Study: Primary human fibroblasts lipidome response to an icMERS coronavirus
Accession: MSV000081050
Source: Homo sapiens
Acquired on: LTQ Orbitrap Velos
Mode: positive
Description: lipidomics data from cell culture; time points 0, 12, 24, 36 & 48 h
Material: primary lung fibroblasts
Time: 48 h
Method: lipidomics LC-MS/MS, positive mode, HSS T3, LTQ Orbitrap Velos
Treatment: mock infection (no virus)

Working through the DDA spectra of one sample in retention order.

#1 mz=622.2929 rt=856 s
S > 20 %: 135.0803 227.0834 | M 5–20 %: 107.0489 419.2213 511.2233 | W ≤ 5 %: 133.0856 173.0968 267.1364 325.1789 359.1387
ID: Main product ions: 419.2213 C27H31O4+, 227.0834 C12H16ClO2+, 135.0803 C9H11O+. Ion C36H45ClNO6+, likely [M+NH4]+ of C36H41ClO6; structure open.
Structure candidates for C36H41ClO6 [M+NH4]+, most likely first: 23% CC(C)(c1ccc(O)cc1)c1ccc(OCC(O)COc2ccc(C(C)(C)c3ccc(OCC(O)CCl)cc3)cc2)cc1 (in silico); 77% other

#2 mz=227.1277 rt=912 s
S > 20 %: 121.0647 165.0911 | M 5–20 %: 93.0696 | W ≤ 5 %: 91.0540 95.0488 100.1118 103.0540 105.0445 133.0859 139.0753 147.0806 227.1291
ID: Peaks explained: 165.0911 C10H13O2+, 121.0647 C8H9O+, 93.0696 C7H9+. Composition C12H19O4+; not identified further.

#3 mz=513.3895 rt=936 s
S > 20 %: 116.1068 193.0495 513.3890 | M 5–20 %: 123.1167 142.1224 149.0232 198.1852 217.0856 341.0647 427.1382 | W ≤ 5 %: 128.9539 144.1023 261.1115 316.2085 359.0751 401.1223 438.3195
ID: Ion C28H53N2O6+, likely [M+H]+ of C28H52N2O6; structure open.
Structure candidates for C28H52N2O6 [M+H]+, most likely first: 12% CCCON1C(C)(C)CC(OC(=O)CCC(=O)OC2CC(C)(C)N(OCCC)C(C)(C)C2)CC1(C)C; 11% CC(C)ON1C(C)(C)CC(OC(=O)CCC(=O)OC2CC(C)(C)N(OC(C)C)C(C)(C)C2)CC1(C)C; 7% COCCN1C(C)(C)CC(OC(=O)CCC(=O)OC2CC(C)(C)N(CCOC)C(C)(C)C2)CC1(C)C (in silico); 70% other

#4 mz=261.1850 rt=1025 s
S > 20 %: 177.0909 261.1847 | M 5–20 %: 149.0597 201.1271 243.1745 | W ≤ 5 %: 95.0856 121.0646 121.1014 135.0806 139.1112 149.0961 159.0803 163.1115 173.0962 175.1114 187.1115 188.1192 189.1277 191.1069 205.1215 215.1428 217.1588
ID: Fragments: 177.0909 C11H13O2+, 149.0597 C9H9O2+. Ion C17H25O2+, likely [M+H]+ of C17H24O2; structure open.

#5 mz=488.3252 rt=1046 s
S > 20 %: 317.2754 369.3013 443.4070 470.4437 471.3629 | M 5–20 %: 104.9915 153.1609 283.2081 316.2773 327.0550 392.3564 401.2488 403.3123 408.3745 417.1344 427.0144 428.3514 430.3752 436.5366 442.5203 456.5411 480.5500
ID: Unassigned.
